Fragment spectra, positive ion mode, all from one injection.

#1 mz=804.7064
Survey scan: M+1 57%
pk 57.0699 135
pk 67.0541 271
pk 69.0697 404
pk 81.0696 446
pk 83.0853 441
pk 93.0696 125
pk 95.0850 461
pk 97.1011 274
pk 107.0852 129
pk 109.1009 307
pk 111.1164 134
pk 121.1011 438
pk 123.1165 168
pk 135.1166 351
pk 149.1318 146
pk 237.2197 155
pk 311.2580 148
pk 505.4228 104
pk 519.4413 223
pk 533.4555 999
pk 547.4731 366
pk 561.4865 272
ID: [M+NH4]+ of TG 47:3, C50H90O6 (rule-based lipid annotation). Sum composition; the individual chains are not resolved. Observed at 1434 s. CE 30.
Assigned peaks: 57.0699 C4H9+; 67.0541 C5H7+; 69.0697 C5H9+; 81.0696 C6H9+; 83.0853 C6H11+; 93.0696 C7H9+; 95.0850 C7H11+; 97.1011 C7H13+; 107.0852 C8H11+; 109.1009 C8H13+; 111.1164 C8H15+; 121.1011 C9H13+; 123.1165 C9H15+; 135.1166 C10H15+; 149.1318 C11H17+; 311.2580 C19H35O3+; 505.4228 C32H57O4+; 533.4555 C34H61O4+; 561.4865 C36H65O4+

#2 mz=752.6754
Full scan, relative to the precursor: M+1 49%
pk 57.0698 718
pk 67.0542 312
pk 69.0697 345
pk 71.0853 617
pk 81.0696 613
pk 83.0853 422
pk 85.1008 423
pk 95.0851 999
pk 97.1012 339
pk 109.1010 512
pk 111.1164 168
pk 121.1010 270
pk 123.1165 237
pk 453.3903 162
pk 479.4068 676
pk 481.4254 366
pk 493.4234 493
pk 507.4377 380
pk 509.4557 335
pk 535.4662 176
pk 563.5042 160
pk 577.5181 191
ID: triacylglycerol; TG 43:1; C46H86O6; [M+NH4]+. Observed at 1434 s. CE 30.
Assigned peaks: 57.0698 C4H9+; 67.0542 C5H7+; 69.0697 C5H9+; 71.0853 C5H11+; 81.0696 C6H9+; 83.0853 C6H11+; 85.1008 C6H13+; 95.0851 C7H11+; 97.1012 C7H13+; 109.1010 C8H13+; 111.1164 C8H15+; 121.1010 C9H13+; 123.1165 C9H15+; 479.4068 C30H55O4+; 481.4254 C30H57O4+; 493.4234 C31H57O4+; 509.4557 C32H61O4+; 577.5181 C37H69O4+

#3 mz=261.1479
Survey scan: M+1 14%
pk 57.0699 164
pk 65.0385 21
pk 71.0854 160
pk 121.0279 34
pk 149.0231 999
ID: The ion is C16H21O3+. Class: Benzene and substituted derivatives. Observed at 1434 s. CE 30.
Assigned peaks: 57.0699 C4H9+; 71.0854 C5H11+; 149.0231 C8H5O3+

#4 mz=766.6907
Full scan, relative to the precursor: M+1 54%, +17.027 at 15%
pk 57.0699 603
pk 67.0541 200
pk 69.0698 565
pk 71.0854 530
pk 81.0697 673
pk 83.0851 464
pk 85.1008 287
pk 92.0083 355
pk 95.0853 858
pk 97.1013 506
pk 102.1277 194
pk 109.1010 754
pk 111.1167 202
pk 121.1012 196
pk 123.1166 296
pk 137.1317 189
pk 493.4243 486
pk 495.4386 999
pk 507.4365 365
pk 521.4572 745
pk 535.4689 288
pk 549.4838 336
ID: The ion is C47H92NO6+. Class: Glycerolipids. Observed at 1435 s. CE 30.
Assigned peaks: 57.0699 C4H9+; 67.0541 C5H7+; 69.0698 C5H9+; 71.0854 C5H11+; 81.0697 C6H9+; 83.0851 C6H11+; 85.1008 C6H13+; 95.0853 C7H11+; 97.1013 C7H13+; 109.1010 C8H13+; 111.1167 C8H15+; 121.1012 C9H13+; 123.1166 C9H15+; 137.1317 C10H17+; 493.4243 C31H57O4+; 495.4386 C31H59O4+

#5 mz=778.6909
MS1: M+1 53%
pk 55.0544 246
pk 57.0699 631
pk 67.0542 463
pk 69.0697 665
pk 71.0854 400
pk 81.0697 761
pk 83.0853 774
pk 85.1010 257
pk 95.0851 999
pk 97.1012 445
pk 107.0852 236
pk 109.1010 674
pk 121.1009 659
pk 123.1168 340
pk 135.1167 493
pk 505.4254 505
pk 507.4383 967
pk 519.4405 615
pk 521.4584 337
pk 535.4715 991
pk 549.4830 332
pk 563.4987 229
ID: triacylglycerol; TG 45:2; C48H88O6; [M+NH4]+. Observed at 1436 s. CE 30.
Assigned peaks: 55.0544 C4H7+; 57.0699 C4H9+; 67.0542 C5H7+; 69.0697 C5H9+; 71.0854 C5H11+; 81.0697 C6H9+; 83.0853 C6H11+; 85.1010 C6H13+; 95.0851 C7H11+; 97.1012 C7H13+; 107.0852 C8H11+; 109.1010 C8H13+; 121.1009 C9H13+; 123.1168 C9H15+; 135.1167 C10H15+; 505.4254 C32H57O4+; 507.4383 C32H59O4+; 519.4405 C33H59O4+; 535.4715 C34H63O4+

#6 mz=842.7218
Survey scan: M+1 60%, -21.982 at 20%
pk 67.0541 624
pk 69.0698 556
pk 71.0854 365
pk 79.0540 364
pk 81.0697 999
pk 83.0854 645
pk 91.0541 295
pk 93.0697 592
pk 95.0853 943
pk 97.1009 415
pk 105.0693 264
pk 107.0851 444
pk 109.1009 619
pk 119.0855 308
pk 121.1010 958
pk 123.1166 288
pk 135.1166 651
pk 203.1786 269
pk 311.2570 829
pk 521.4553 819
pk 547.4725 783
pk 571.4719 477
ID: Lipid: TG 50:5 (C53H92O6, [M+NH4]+). Sum composition; the individual chains are not resolved. Observed at 1436 s. CE 30.
Assigned peaks: 67.0541 C5H7+; 69.0698 C5H9+; 71.0854 C5H11+; 79.0540 C6H7+; 81.0697 C6H9+; 83.0854 C6H11+; 91.0541 C7H7+; 93.0697 C7H9+; 95.0853 C7H11+; 97.1009 C7H13+; 105.0693 C8H9+; 107.0851 C8H11+; 109.1009 C8H13+; 119.0855 C9H11+; 121.1010 C9H13+; 123.1166 C9H15+; 135.1166 C10H15+; 203.1786 C15H23+; 311.2570 C19H35O3+; 521.4553 C33H61O4+; 547.4725 C35H63O4+; 571.4719 C37H63O4+

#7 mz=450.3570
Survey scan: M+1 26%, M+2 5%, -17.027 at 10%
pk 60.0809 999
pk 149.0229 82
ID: The ion is C27H48NO4+. Observed at 1436 s. CE 30.
Assigned peaks: 60.0809 C3H10N+; 149.0229 C8H5O3+

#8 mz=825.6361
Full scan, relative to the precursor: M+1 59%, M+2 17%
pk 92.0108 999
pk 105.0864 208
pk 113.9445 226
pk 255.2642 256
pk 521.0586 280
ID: Best ion formula, uncertain: C50H90KO6+. Observed at 1437 s. CE 30.

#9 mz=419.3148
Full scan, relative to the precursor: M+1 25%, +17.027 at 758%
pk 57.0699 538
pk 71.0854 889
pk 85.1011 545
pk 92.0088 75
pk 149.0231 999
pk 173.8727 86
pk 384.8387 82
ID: The ion is C26H43O4+. Class: Benzene and substituted derivatives. Observed at 1438 s. CE 30.
Assigned peaks: 57.0699 C4H9+; 71.0854 C5H11+; 85.1011 C6H13+; 149.0231 C8H5O3+

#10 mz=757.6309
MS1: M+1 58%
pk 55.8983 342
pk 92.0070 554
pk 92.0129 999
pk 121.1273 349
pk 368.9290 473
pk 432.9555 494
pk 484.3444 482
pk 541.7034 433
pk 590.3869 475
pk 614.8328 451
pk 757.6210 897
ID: Unknown. Observed at 1439 s. CE 30.

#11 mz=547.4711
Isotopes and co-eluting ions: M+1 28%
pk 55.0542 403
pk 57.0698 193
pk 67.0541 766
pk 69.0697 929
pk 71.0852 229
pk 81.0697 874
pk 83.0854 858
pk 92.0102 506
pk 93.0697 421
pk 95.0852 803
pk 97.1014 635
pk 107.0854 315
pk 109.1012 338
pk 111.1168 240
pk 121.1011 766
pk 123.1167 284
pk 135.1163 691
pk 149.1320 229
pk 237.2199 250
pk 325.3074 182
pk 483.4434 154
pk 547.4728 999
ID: The ion is C35H63O4+. Class: Glycerolipids. Observed at 1439 s. CE 30.
Assigned peaks: 55.0542 C4H7+; 57.0698 C4H9+; 67.0541 C5H7+; 69.0697 C5H9+; 71.0852 C5H11+; 81.0697 C6H9+; 83.0854 C6H11+; 93.0697 C7H9+; 95.0852 C7H11+; 97.1014 C7H13+; 107.0854 C8H11+; 109.1012 C8H13+; 111.1168 C8H15+; 121.1011 C9H13+; 123.1167 C9H15+; 135.1163 C10H15+; 149.1320 C11H17+; 237.2199 C16H29O+; 547.4728 C35H63O4+ precursor

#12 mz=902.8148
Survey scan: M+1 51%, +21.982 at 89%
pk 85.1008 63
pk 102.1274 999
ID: The ion is C57H108NO6+. Observed at 1439 s. CE 30.
Assigned peaks: 85.1008 C6H13+

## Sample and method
Organism: Mus musculus
MS platform: Thermo Q Exactive Orbitrap
Sample metadata: dose: 100 uM; time: 96 h; treatment: even-chain fatty acid mix (FA 16:0, FA 16:1(9Z)); genotype: wild type; strain: 3T3-L1; material: differentiated adipocytes (cultured cells)
Dataset: Quantifying acyl-chain diversity in isobaric compound lipids containing monomethyl branched-chain fatty acids
Accession: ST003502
